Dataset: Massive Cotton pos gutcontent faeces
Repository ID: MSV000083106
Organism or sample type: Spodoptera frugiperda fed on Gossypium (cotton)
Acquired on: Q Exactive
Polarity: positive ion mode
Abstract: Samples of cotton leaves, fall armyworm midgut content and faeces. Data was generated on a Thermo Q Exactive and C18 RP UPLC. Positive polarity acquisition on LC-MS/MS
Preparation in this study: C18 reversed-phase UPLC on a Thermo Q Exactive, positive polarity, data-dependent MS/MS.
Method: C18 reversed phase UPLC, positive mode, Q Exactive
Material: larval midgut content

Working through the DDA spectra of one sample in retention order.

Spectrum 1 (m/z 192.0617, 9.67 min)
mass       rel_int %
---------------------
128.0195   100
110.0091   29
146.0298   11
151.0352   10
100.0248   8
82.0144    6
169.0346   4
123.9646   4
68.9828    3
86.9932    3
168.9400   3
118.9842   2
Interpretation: Unknown.

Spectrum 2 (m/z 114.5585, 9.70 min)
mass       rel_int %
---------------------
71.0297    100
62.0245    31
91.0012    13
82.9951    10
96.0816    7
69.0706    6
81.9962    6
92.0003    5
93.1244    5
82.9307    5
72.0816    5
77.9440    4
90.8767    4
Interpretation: Unassigned.

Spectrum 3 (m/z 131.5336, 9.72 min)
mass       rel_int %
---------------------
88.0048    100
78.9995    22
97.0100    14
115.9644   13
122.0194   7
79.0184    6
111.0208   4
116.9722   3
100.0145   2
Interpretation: Not annotated.

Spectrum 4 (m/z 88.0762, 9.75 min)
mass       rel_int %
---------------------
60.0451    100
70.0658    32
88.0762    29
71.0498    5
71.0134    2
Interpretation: Likely formula C4H9NO ([M+H]+, ion C4H10NO+).
Assigned peaks: 60.0451: C2H6NO+ (C2H4 lost); 70.0658: C4H8N+ (H2O lost); 71.0498: C4H7O+ (NH3 lost); 88.0762: C4H10NO+ precursor
Ranked candidates for C4H9NO [M+H]+: N-ethylacetamide, CCNC(C)=O (0.43); 3-methylazetidin-2-ol, CC1CNC1O (0.06); 1-methylazetidin-2-ol, CN1CCC1O (0.06); 2-methylazetidin-2-ol, CC1(O)CCN1 (0.04); something else (0.41)

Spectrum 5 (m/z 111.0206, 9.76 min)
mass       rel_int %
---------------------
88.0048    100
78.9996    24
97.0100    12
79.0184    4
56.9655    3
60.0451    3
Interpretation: Unassigned.

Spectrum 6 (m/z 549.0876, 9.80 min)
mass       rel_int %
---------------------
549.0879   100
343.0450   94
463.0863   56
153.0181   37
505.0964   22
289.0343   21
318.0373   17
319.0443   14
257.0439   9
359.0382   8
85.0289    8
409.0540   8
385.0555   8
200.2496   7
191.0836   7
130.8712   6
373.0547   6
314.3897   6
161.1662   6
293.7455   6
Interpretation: No annotation.

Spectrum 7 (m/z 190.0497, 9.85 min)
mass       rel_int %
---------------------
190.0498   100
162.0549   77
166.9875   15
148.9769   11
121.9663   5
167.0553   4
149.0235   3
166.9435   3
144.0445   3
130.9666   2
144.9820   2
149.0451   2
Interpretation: Likely formula C10H7NO3 ([M+H]+, ion C10H8NO3+).
Assigned peaks: 149.0235: C8H5O3+ (C2H3N lost); 162.0549: C9H8NO2+ (CO lost); 190.0498: C10H8NO3+ precursor
Ranked candidates for C10H7NO3 [M+H]+: Kynurenic acid, O=C(O)c1cc(=O)c2ccccc2[nH]1 (0.36); 8-hydroxy-2-quinolinecarboxylic acid, O=C(O)c1ccc2cccc(O)c2n1 (0.21); something else (0.43)

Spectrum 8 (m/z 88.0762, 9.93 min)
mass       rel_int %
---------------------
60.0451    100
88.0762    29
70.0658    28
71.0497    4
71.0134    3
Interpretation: Likely formula C4H9NO ([M+H]+, ion C4H10NO+).
Assigned peaks: 60.0451: C2H6NO+ (C2H4 lost); 70.0658: C4H8N+ (H2O lost); 71.0497: C4H7O+ (NH3 lost); 88.0762: C4H10NO+ precursor
Ranked candidates for C4H9NO [M+H]+: N-ethylacetamide, CCNC(C)=O (0.43); 3-methylazetidin-2-ol, CC1CNC1O (0.06); 1-methylazetidin-2-ol, CN1CCC1O (0.06); 2-methylazetidin-2-ol, CC1(O)CCN1 (0.04); something else (0.41)

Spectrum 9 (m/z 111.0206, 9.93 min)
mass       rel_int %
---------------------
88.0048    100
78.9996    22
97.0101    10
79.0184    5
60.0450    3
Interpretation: No confident match or formula.

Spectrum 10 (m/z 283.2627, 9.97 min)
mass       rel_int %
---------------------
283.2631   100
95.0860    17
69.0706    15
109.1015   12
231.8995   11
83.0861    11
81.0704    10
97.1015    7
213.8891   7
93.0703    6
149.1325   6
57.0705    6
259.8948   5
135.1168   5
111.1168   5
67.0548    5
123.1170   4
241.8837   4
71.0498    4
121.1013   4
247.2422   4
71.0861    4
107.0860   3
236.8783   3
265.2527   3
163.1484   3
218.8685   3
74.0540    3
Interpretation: Likely formula C18H34O2 ([M+H]+, ion C18H35O2+).
Assigned peaks: 57.0705: C4H9+; 67.0548: C5H7+; 69.0706: C5H9+; 71.0498: C4H7O+; 71.0861: C5H11+; 81.0704: C6H9+; 83.0861: C6H11+; 93.0703: C7H9+; 95.0860: C7H11+; 97.1015: C7H13+; 107.0860: C8H11+; 109.1015: C8H13+; 111.1168: C8H15+; 121.1013: C9H13+; 123.1170: C9H15+; 135.1168: C10H15+; 149.1325: C11H17+; 247.2422: C18H31+ (2 H2O lost); 265.2527: C18H33O+ (H2O lost); 283.2631: C18H35O2+ precursor

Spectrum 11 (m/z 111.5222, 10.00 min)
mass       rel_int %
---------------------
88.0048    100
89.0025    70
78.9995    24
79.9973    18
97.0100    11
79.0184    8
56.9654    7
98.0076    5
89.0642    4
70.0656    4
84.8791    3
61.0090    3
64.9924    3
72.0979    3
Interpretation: Unassigned.

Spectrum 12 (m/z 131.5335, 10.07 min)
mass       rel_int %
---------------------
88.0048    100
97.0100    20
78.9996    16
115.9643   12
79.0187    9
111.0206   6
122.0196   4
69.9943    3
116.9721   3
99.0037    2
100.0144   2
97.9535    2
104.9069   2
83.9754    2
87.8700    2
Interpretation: Unassigned.

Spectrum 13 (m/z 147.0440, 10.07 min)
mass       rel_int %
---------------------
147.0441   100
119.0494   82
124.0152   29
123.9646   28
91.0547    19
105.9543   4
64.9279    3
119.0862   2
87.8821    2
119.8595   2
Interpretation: The ion is C9H7O2+. Possibly formed in the source.
Assigned peaks: 91.0547: C7H7+ (C2O2 lost); 119.0494: C8H7O+ (CO lost); 147.0441: C9H7O2+ precursor

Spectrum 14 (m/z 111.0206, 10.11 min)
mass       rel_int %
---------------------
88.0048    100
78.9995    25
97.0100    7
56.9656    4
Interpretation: Unknown.

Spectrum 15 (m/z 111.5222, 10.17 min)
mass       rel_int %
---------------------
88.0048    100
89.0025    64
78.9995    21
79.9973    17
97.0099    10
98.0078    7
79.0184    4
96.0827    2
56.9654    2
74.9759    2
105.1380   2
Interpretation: Unassigned.

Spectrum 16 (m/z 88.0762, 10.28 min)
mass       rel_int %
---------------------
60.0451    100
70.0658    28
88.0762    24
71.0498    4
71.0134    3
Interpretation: Likely formula C4H9NO ([M+H]+, ion C4H10NO+).
Assigned peaks: 60.0451: C2H6NO+ (C2H4 lost); 70.0658: C4H8N+ (H2O lost); 71.0498: C4H7O+ (NH3 lost); 88.0762: C4H10NO+ precursor
Ranked candidates for C4H9NO [M+H]+: N-ethylacetamide, CCNC(C)=O (0.43); 3-methylazetidin-2-ol, CC1CNC1O (0.06); 1-methylazetidin-2-ol, CN1CCC1O (0.06); 2-methylazetidin-2-ol, CC1(O)CCN1 (0.04); something else (0.41)

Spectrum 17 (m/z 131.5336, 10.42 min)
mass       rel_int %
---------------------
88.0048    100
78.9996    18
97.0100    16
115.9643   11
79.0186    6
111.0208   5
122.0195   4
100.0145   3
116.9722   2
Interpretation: Unassigned.

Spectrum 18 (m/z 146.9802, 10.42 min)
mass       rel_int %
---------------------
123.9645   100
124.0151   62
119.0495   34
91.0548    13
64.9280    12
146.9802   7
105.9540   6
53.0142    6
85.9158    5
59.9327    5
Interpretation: No confident match or formula.

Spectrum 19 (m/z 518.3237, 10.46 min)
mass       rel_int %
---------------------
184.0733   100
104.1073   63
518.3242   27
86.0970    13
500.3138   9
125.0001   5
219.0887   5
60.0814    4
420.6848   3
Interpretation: lysophosphatidylcholine; LPC 18:3; C26H48NO7P; [M+H]+.
Assigned peaks: 60.0814: C3H10N+; 86.0970: C5H12N+; 104.1073: C5H14NO+; 125.0001: C2H6O4P+; 184.0733: C5H15NO4P+; 500.3138: C26H47NO6P+ (H2O lost); 518.3242: C26H49NO7P+ precursor

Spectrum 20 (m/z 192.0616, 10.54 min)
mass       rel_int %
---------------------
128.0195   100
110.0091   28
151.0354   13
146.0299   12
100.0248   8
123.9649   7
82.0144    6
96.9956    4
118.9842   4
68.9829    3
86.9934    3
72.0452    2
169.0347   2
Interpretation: Unknown.

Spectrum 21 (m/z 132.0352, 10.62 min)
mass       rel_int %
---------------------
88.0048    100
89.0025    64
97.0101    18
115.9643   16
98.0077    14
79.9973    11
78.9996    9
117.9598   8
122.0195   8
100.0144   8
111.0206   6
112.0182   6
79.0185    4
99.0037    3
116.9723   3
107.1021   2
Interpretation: No annotation.

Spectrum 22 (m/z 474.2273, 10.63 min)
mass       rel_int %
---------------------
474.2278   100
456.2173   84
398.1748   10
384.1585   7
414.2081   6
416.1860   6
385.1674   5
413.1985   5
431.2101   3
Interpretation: Not annotated.
